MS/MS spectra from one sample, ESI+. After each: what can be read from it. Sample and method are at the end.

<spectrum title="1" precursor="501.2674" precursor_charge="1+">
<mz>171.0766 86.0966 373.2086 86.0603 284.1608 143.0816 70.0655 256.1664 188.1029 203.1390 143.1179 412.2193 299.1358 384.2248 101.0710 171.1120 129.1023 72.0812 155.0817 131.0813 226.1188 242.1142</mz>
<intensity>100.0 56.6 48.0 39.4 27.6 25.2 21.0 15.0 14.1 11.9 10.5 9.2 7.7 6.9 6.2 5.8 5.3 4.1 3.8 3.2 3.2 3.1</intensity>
<ion>"C7H11N2O3+" "C5H12N+" "C16H29N4O6+" "C4H8NO+" "C13H22N3O4+" "C6H11N2O2+" "C4H8N+" "C12H22N3O3+" "C7H14N3O3+" "C9H19N2O3+" "C7H15N2O+" "C18H30N5O6+ loss of C3H7NO2" "C12H19N4O5+" "C17H30N5O5+" "C4H9N2O+" "" "C6H13N2O+" "C4H10N+" "" "" "" ""</ion>
</spectrum>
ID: Likely formula C21H36N6O8 ([M+H]+, ion C21H37N6O8+). Retention time: 1.9 min.
Possible structures for C21H36N6O8 [M+H]+ (probability): 11% CCC(C)C(NC(=O)CNC(=O)C1CC(O)CN1C(=O)C(C)NC(=O)CN)C(=O)NC(C)C(=O)O (in silico); 89% something else

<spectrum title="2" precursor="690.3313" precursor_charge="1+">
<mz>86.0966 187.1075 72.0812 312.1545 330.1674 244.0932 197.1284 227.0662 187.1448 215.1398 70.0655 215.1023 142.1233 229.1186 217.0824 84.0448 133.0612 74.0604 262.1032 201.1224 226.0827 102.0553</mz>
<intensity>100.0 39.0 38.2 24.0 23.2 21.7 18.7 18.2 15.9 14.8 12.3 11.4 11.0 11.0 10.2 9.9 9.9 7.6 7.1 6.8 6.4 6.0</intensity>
<ion>"C5H12N+" "C8H15N2O3+" "C4H10N+" "C12H20N6O4+•" "" "C9H14N3O5+" "C10H17N2O2+" "C9H11N2O5+" "C9H19N2O2+" "C10H19N2O3+" "C4H8N+" "C9H15N2O4+" "C8H16NO+" "C10H17N2O4+" "C8H13N2O5+" "C4H6NO+" "C4H9N2O3+" "C3H8NO+" "C9H16N3O6+" "" "C9H12N3O4+" "C4H8NO2+"</ion>
</spectrum>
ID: Likely formula C28H47N7O13 ([M+H]+, ion C28H48N7O13+). Retention time: 1.9 min.

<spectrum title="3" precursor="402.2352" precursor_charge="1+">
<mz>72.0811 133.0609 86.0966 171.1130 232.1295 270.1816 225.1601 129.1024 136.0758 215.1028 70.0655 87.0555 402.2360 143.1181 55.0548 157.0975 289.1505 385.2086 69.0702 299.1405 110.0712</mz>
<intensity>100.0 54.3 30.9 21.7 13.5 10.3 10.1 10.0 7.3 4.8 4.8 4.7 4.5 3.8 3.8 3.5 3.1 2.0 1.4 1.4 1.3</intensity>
<ion>"C4H10N+" "C4H9N2O3+" "C5H12N+" "C8H15N2O2+" "C9H18N3O4+" "C13H24N3O3+" "C12H21N2O2+" "C6H13N2O+" "C8H10NO+" "C9H15N2O4+" "C4H8N+" "C3H7N2O+" "precursor" "" "" "" "" "" "" "" ""</ion>
</spectrum>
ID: Likely formula C17H31N5O6 ([M+H]+, ion C17H32N5O6+). Likely class: Polypeptides. Retention time: 1.9 min.
Possible structures for C17H31N5O6 [M+H]+ (probability): 10% CCC(C)C(N)C(=O)NCC(=O)NC(C(=O)NC(CC(N)=O)C(=O)O)C(C)C (in silico); 6% CC(C)CC(N)C(=O)NCC(=O)NC(C(=O)NC(CC(N)=O)C(=O)O)C(C)C (in silico); 84% something else

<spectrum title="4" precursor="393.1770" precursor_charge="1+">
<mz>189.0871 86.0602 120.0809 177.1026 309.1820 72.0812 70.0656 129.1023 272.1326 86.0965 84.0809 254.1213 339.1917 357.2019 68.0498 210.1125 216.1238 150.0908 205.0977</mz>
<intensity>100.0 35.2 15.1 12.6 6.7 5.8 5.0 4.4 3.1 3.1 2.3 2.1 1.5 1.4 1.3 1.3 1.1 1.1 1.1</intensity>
<ion>"C7H13N2O4+" "C4H8NO+" "C8H10N+" "C10H13N2O+" "C16H25N2O4+ loss of C2N2O2" "C4H10N+" "C4H8N+" "C6H13N2O+" "" "" "" "" "" "" "" "" "" "" ""</ion>
</spectrum>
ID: Likely formula C18H24N4O6 ([M+H]+, ion C18H25N4O6+). Retention time: 2.0 min.
Possible structures for C18H24N4O6 [M+H]+ (probability): 22% NCC(=O)NC(Cc1ccccc1)C(=O)N1CC(O)CC1C(=O)NCC(=O)O (in silico); 78% something else

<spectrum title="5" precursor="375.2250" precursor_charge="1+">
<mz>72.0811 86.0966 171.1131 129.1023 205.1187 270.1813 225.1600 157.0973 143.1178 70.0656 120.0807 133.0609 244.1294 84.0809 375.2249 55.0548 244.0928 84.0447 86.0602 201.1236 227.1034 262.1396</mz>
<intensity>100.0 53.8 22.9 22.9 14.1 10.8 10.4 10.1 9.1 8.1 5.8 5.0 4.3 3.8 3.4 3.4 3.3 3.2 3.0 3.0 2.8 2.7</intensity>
<ion>"C4H10N+" "C5H12N+" "C8H15N2O2+" "C6H13N2O+" "C8H17N2O4+" "C13H24N3O3+" "C12H21N2O2+" "C7H13N2O2+" "C7H15N2O+" "C4H8N+" "C8H10N+" "C4H9N2O3+" "C10H18N3O4+" "" "precursor" "" "" "" "" "" "" ""</ion>
</spectrum>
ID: Ion formula C16H31N4O6+; adduct and structure open. Retention time: 2.0 min.

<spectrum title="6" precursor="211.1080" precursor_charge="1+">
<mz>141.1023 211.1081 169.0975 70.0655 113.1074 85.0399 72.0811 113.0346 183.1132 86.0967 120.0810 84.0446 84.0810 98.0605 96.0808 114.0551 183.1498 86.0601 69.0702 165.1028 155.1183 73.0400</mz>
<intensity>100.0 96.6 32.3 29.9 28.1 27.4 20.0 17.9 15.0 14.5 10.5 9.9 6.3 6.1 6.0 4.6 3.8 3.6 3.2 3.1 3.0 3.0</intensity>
<ion>"C7H13N2O+ loss of C3H2O2" "precursor" "C8H13N2O2+ loss of C2H2O" "C4H8N+" "C6H13N2+ loss of C4H2O3" "C3H5N2O+" "C4H10N+" "C4H5N2O2+ loss of C6H10O" "C9H15N2O2+ loss of CO" "C5H12N+" "C8H10N+ loss of C2H5NO3" "C4H6NO+" "C5H10N+" "C5H8NO+" "C6H10N+" "C5H8NO2+ loss of C5H7NO" "" "" "" "" "" ""</ion>
</spectrum>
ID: Ion formula C10H15N2O3+; adduct and structure open. Retention time: 2.0 min.

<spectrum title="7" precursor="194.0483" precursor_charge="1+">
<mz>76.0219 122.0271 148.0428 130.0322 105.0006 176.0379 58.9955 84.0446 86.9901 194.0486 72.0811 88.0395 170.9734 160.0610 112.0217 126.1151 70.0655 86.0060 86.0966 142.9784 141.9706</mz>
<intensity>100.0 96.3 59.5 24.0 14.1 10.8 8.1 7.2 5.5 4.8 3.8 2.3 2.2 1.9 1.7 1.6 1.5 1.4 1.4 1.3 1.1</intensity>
<ion>"C2H6NS+" "C3H8NO2S+ loss of C3H4O2" "C5H10NO2S+ loss of CH2O2" "C5H8NOS+ loss of CH2O2 + H2O" "C3H5O2S+ loss of C3H7NO2" "C6H10NO3S+ loss of H2O" "C2H3S+" "C4H6NO+" "C3H3OS+" "precursor" "" "" "" "C6H10NO4+ loss of H2S" "" "" "" "" "" "" ""</ion>
</spectrum>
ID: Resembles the [M+H]+ spectrum of N-acetyl-l-cysteine (CC(=O)NC(CS)C(=O)O, m/z 164.0376); the precursor differs by +CH2O. That gives C6H11NO4S ([M+H]+). The formula is firmer than the structure. Retention time: 2.0 min.

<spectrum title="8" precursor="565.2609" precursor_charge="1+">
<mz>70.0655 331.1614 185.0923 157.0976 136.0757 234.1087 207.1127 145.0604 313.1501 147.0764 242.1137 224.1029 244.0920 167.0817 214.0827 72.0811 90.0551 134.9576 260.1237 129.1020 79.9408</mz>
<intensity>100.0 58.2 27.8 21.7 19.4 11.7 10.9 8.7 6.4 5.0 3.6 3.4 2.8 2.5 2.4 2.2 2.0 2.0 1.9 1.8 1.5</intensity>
<ion>"C4H8N+" "C13H23N4O6+" "C8H13N2O3+" "C7H13N2O2+" "C8H10NO+" "C8H16N3O5+" "C11H15N2O2+" "C5H9N2O3+" "" "C5H11N2O3+" "" "" "" "" "" "" "" "" "" "" ""</ion>
</spectrum>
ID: Likely formula C25H36N6O9 ([M+H]+, ion C25H37N6O9+). Likely class: Polypeptides. Retention time: 2.0 min.
Possible structures for C25H36N6O9 [M+H]+ (probability): 17% CC(N)C(=O)NC(Cc1ccc(O)cc1)C(=O)N1CCCC1C(=O)NC(CO)C(=O)NCC(=O)NC(C)C(=O)O (in silico); 83% something else

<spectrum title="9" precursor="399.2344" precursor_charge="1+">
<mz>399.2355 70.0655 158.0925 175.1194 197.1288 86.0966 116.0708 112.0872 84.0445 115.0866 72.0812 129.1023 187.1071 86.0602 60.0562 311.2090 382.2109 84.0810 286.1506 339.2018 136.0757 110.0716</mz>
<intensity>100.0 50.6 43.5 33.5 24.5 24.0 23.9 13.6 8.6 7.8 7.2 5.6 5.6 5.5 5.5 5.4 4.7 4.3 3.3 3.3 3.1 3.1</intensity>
<ion>"precursor" "C4H8N+" "C6H12N3O2+" "C6H15N4O2+" "C10H17N2O2+" "C5H12N+" "C5H10NO2+" "C5H10N3+" "C4H6NO+" "C5H11N2O+" "C4H10N+" "" "" "" "" "C15H27N4O3+ loss of C2H4N2O2" "" "C5H10N+" "" "C16H27N4O4+ loss of CH4N2O" "" "C5H8N3+"</ion>
</spectrum>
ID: C17H30N6O5, [M+H]+: Pyroglutamylisoleucylarginine or an isomer (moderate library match). CCC(C)C(NC(=O)C1CCC(=O)N1)C(=O)NC(CCCN=C(N)N)C(=O)O. Belongs to Organic Polymers > Polypeptides. Retention time: 2.0 min.

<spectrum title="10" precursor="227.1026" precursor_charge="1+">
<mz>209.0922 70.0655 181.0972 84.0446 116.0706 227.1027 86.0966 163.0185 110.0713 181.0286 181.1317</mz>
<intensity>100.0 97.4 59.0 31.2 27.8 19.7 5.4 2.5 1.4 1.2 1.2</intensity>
<ion>"C10H13N2O3+ loss of H2O" "C4H8N+ pyrrolinium (proline/pyrrolidine immonium)" "C9H13N2O2+ loss of CH2O2" "C4H6NO+ (*C1CCC(=O)N1)" "C5H10NO2+" "precursor" "C5H12N+" "" "" "" ""</ion>
</spectrum>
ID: PyroGlu-Pro, C10H14N2O4, [M+H]+, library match (level 2). SMILES O=C1CCC(C(=O)N2CCCC2C(=O)O)N1. Belongs to Organic acids and derivatives / Carboxylic acids and derivatives. Retention time: 2.1 min.

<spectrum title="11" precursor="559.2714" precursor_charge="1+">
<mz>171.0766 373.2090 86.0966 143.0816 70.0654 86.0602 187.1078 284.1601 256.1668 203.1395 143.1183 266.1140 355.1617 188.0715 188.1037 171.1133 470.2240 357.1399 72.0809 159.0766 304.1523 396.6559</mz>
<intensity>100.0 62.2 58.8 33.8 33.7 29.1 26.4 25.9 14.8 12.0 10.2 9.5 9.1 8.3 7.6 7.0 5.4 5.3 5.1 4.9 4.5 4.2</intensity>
<ion>"C7H11N2O3+" "C16H29N4O6+" "C5H12N+" "C6H11N2O2+" "C4H8N+" "C4H8NO+" "C8H15N2O3+" "C13H22N3O4+" "C12H22N3O3+" "C9H19N2O3+" "C7H15N2O+" "C12H16N3O4+" "" "C11H10NO2+" "C7H14N3O3+" "C8H15N2O2+" "C20H32N5O8+ loss of C3H7NO2" "C14H21N4O7+" "C4H10N+" "C6H11N2O3+" "" ""</ion>
</spectrum>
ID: Likely formula C23H38N6O10 ([M+H]+, ion C23H39N6O10+). Retention time: 2.1 min.

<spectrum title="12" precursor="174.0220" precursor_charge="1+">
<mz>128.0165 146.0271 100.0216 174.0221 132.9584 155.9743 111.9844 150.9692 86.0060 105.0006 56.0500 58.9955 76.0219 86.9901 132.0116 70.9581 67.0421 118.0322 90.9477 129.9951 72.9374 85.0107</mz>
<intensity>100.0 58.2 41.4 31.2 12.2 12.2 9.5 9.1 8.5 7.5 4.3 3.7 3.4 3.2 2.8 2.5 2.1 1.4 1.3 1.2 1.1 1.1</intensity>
<ion>"C5H6NOS+ loss of CH2O2" "C5H8NO2S+ loss of CO" "C4H6NS+ loss of C2H2O3" "precursor" "" "" "C4H2NOS+ loss of C2H6O2" "" "C3H4NS+ loss of C3H4O3" "C3H5O2S+ loss of C3H3NO" "C3H6N+" "" "" "" "" "" "" "" "" "" "" ""</ion>
</spectrum>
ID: Ion formula C6H8NO3S+; adduct and structure open. Retention time: 2.1 min.
Possible structures for C6H9NO4S [M+H-H2O]+ (probability): 27% 2-(carboxymethyl)-1,3-thiazolidine-4-carboxylic acid, O=C(O)CC1NC(C(=O)O)CS1; 73% something else

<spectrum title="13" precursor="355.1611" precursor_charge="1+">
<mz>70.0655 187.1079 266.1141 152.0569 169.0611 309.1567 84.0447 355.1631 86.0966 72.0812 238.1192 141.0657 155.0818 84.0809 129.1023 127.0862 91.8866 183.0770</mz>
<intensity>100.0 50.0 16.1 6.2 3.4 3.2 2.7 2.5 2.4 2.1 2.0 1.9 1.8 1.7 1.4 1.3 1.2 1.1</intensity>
<ion>"C4H8N+" "C8H15N2O3+" "C12H16N3O4+ loss of C3H7NO2" "" "" "" "" "precursor" "" "" "" "" "" "" "" "" "" ""</ion>
</spectrum>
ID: Likely formula C15H22N4O6 ([M+H]+, ion C15H23N4O6+). Likely class: Polypeptides. Retention time: 2.1 min.
Possible structures for C15H22N4O6 [M+H]+ (probability): 21% CC(NC(=O)C1CCCN1C(=O)CNC(=O)C1CCC(=O)N1)C(=O)O (in silico); 79% something else

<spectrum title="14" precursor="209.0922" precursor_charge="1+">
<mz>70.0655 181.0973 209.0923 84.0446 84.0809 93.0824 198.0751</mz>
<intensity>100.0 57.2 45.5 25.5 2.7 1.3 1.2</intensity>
<ion>"C4H8N+" "C9H13N2O2+ loss of CO" "precursor" "C4H6NO+" "" "" ""</ion>
</spectrum>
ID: Ion formula C10H13N2O3+; adduct and structure open. Likely class: Carboxylic acids and derivatives. Retention time: 2.1 min.

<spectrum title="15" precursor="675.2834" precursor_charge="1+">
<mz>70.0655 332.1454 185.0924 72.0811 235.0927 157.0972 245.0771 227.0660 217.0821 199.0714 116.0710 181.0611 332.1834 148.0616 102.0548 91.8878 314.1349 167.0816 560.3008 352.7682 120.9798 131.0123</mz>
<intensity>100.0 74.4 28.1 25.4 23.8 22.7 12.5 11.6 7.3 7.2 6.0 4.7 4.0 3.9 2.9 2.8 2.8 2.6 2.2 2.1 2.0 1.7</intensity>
<ion>"C4H8N+" "C13H22N3O7+" "C8H13N2O3+" "C4H10N+" "C8H15N2O6+" "C7H13N2O2+" "C9H13N2O6+" "C9H11N2O5+" "C8H13N2O5+" "C8H11N2O4+" "C5H10NO2+" "C8H9N2O3+" "" "" "" "" "" "" "" "" "" ""</ion>
</spectrum>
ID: Ion formula C27H43N6O14+; adduct and structure open. Retention time: 2.2 min.

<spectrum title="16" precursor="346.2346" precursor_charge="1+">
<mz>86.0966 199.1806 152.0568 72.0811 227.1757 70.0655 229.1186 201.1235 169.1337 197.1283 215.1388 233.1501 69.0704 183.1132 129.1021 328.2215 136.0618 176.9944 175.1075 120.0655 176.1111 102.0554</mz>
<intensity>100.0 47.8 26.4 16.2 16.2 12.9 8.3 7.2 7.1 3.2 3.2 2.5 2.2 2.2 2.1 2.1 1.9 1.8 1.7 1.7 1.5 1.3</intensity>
<ion>"C5H12N+" "C11H23N2O+" "" "C4H10N+" "C12H23N2O2+" "C4H8N+" "C10H17N2O4+" "C9H17N2O3+" "C9H17N2O+" "" "" "" "" "" "" "" "" "" "" "" "" ""</ion>
</spectrum>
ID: Likely formula C16H31N3O5 ([M+H]+, ion C16H32N3O5+). Likely class: Polypeptides. Retention time: 2.2 min.

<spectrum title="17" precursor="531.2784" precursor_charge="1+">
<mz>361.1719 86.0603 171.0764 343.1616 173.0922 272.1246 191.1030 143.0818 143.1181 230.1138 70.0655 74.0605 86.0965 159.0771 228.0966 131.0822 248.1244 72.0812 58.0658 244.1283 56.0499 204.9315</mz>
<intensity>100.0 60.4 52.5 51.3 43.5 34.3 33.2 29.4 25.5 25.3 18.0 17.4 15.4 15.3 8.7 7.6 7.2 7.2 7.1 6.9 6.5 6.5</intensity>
<ion>"C14H25N4O7+" "C4H8NO+" "C7H11N2O3+" "C14H23N4O6+" "C7H13N2O3+" "C11H18N3O5+" "C7H15N2O4+" "C6H11N2O2+" "C7H15N2O+" "C9H16N3O4+" "C4H8N+" "C3H8NO+" "C5H12N+" "C6H11N2O3+" "" "C5H11N2O2+" "C9H18N3O5+" "C4H10N+" "C3H8N+" "" "C3H6N+" ""</ion>
</spectrum>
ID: Likely formula C22H38N6O9 ([M+H]+, ion C22H39N6O9+). Likely class: Carboxylic acids and derivatives. Retention time: 2.3 min.

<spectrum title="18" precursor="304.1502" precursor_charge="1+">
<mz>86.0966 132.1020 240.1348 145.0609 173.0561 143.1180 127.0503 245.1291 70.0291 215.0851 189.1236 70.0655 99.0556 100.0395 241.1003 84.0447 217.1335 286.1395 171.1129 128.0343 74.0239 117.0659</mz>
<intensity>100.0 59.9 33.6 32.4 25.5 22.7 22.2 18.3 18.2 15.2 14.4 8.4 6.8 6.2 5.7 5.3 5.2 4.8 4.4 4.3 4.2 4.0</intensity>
<ion>"C5H12N+" "C6H14NO2+" "C11H18N3O3+ loss of CH2O2 + H2O" "C5H9N2O3+" "C6H9N2O4+" "C7H15N2O+" "C5H7N2O2+" "" "C3H4NO+" "" "C8H17N2O3+" "C4H8N+" "C4H7N2O+" "C4H6NO2+" "" "C4H6NO+" "" "C12H20N3O5+ loss of H2O" "C8H15N2O2+" "C5H6NO3+" "C2H4NO2+" ""</ion>
</spectrum>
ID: Likely formula C12H21N3O6 ([M+H]+, ion C12H22N3O6+). Retention time: 2.3 min.
Possible structures for C12H21N3O6 [M+H]+ (probability): 16% Asp-Gly-Leu, CC(C)CC(NC(=O)CNC(=O)C(N)CC(=O)O)C(=O)O; 9% Asp-Gly-Ile, CCC(C)C(NC(=O)CNC(=O)C(N)CC(=O)O)C(=O)O; 75% something else

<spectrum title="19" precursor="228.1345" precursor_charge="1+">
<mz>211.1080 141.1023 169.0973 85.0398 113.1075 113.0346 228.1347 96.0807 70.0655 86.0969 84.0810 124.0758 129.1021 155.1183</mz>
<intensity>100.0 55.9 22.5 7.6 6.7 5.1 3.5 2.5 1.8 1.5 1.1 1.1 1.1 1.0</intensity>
<ion>"C10H15N2O3+ loss of NH3" "C7H13N2O+ loss of C3H5NO2" "C8H13N2O2+ loss of C2H5NO" "C3H5N2O+" "C6H13N2+" "C4H5N2O2+" "precursor" "" "" "" "" "" "" ""</ion>
</spectrum>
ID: Likely formula C10H17N3O3 ([M+H]+, ion C10H18N3O3+). Retention time: 2.3 min.
Possible structures for C10H17N3O3 [M+H]+ (probability): 39% Cordycedipeptide A, CCC(C)C1NC(=O)C(CC(N)=O)NC1=O; 20% CC(C)CC1NC(=O)C(CC(N)=O)NC1=O; 41% something else

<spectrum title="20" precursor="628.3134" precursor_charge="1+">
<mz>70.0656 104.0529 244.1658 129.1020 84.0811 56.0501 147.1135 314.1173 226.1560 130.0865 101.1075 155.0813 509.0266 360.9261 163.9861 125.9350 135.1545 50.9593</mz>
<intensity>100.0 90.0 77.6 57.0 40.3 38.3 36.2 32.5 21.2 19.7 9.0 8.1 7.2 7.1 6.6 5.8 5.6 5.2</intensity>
<ion>"C4H8N+" "C4H10NS+" "C11H22N3O3+" "C6H13N2O+" "C5H10N+" "C3H6N+" "C6H15N2O2+" "" "C11H20N3O2+" "C6H12NO2+" "C5H13N2+" "C7H11N2O2+" "" "" "" "" "" ""</ion>
</spectrum>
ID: Likely formula C27H45N7O8S ([M+H]+, ion C27H46N7O8S+). Likely class: Polypeptides. Retention time: 2.4 min.
Possible structures for C27H45N7O8S [M+H]+ (probability): 14% CSCCC(NC(=O)C(C)NC(=O)C1CCC(=O)N1)C(=O)NC(C)C(=O)N1CCCC1C(=O)NC(CCCCN)C(=O)O (in silico); 86% something else

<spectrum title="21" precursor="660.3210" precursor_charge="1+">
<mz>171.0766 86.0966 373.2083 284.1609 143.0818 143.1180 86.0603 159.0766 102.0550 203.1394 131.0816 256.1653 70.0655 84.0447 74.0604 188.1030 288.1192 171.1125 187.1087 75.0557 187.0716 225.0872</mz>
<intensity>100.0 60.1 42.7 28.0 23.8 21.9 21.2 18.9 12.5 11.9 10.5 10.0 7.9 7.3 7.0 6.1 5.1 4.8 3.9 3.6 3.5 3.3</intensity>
<ion>"C7H11N2O3+" "C5H12N+" "" "C13H22N3O4+" "C6H11N2O2+" "C7H15N2O+" "C4H8NO+" "C6H11N2O3+" "C4H8NO2+" "C9H19N2O3+" "C5H11N2O2+" "C12H22N3O3+" "C4H8N+" "C4H6NO+" "C3H8NO+" "C7H14N3O3+" "C11H18N3O6+" "C8H15N2O2+" "" "" "" ""</ion>
</spectrum>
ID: Likely formula C27H45N7O12 ([M+H]+, ion C27H46N7O12+). Retention time: 2.4 min.

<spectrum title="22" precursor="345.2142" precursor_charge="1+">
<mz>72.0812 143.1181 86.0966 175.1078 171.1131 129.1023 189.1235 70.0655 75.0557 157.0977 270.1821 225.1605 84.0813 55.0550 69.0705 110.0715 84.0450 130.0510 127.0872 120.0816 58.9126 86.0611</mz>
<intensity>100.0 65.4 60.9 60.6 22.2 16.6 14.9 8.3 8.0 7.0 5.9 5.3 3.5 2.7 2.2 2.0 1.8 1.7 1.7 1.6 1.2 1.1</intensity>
<ion>"C4H10N+" "C7H15N2O+" "C5H12N+" "C7H15N2O3+" "C8H15N2O2+" "C6H13N2O+" "C8H17N2O3+" "C4H8N+" "C2H7N2O+" "C7H13N2O2+" "C13H24N3O3+ loss of C2H5NO2" "C12H21N2O2+" "" "" "" "" "" "" "" "" "" ""</ion>
</spectrum>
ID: Likely formula C15H28N4O5 ([M+H]+, ion C15H29N4O5+). Likely class: Polypeptides. Retention time: 2.4 min.
Possible structures for C15H28N4O5 [M+H]+ (probability): 7% CCC(C)C(NC(=O)CN)C(=O)NC(C(=O)NCC(=O)O)C(C)C (in silico); 6% CCC(C)C(N)C(=O)NCC(=O)NC(C(=O)NCC(=O)O)C(C)C (in silico); 87% something else

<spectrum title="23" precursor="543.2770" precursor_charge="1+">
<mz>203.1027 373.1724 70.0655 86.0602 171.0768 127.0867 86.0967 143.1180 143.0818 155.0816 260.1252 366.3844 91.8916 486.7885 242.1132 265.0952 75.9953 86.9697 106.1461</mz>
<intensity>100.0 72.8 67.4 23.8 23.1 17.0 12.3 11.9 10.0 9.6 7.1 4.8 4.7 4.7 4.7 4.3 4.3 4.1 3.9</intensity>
<ion>"C8H15N2O4+" "C15H25N4O7+" "C4H8N+" "C4H8NO+" "C7H11N2O3+" "C6H11N2O+" "C5H12N+" "C7H15N2O+" "C6H11N2O2+" "C7H11N2O2+" "C10H18N3O5+" "" "" "" "C10H16N3O4+" "" "" "" ""</ion>
</spectrum>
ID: Likely formula C23H38N6O9 ([M+H]+, ion C23H39N6O9+). Retention time: 2.4 min.

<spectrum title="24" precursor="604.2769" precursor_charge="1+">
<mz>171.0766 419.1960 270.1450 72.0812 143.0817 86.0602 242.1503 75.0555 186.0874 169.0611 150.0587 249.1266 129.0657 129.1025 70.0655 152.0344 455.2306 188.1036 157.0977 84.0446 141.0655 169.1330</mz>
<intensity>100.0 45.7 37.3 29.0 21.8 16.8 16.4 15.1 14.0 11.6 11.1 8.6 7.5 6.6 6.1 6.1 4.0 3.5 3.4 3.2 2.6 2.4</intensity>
<ion>"C7H11N2O3+" "C17H31N4O6S+" "C12H20N3O4+" "C4H10N+" "C6H11N2O2+" "C4H8NO+" "C11H20N3O3+" "C2H7N2O+" "C7H12N3O3+" "C7H9N2O3+" "C5H12NO2S+" "C10H21N2O3S+" "C5H9N2O2+" "C6H13N2O+" "C4H8N+" "C7H6NO3+" "" "" "" "" "" ""</ion>
</spectrum>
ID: Likely formula C24H41N7O9S ([M+H]+, ion C24H42N7O9S+). Likely class: Carboxylic acids and derivatives. Retention time: 2.5 min.
Possible structures for C24H41N7O9S [M+H]+ (probability): 21% CSCCC(NC(=O)C(NC(=O)CNC(=O)C1CC(O)CN1C(=O)C(CCC(N)=O)NC(=O)CN)C(C)C)C(=O)O (in silico); 79% something else

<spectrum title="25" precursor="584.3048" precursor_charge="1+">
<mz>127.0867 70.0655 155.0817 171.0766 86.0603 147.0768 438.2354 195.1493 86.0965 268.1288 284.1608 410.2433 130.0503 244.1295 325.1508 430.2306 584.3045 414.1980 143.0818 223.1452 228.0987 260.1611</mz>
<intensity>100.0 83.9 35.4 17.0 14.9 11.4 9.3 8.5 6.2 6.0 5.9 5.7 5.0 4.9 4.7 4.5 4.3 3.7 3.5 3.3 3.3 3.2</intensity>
<ion>"C6H11N2O+" "C4H8N+" "C7H11N2O2+" "C7H11N2O3+" "C4H8NO+" "C5H11N2O3+" "C20H32N5O6+" "C11H19N2O+" "C5H12N+" "C12H18N3O4+" "C13H22N3O4+" "" "C5H8NO3+" "C10H18N3O4+" "" "C18H32N5O7+" "precursor" "" "" "" "" ""</ion>
</spectrum>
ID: Likely formula C25H41N7O9 ([M+H]+, ion C25H42N7O9+). Likely class: Polypeptides. Retention time: 2.6 min.
Possible structures for C25H41N7O9 [M+H]+ (probability): 8% CC(C)CC(NC(=O)CNC(=O)C1CC(O)CN1C(=O)C1CCCN1C(=O)CN)C(=O)NC(CCC(N)=O)C(=O)O (in silico); 4% CCC(C)C(NC(=O)CNC(=O)C1CC(O)CN1C(=O)C1CCCN1C(=O)CN)C(=O)NC(CCC(N)=O)C(=O)O (in silico); 88% something else

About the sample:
Source given for the study: 818|Bacteroides thetaiotaomicron
Mass spectrometer: Q Exactive
Preparation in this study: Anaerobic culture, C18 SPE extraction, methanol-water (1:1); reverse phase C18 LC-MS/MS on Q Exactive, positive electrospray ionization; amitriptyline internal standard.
Treatment: Mayonnaise extract
Time: 72 h
Medium: PSB
Method: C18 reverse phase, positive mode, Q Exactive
Extract: C18 SPE, methanol-water (1:1)
Study: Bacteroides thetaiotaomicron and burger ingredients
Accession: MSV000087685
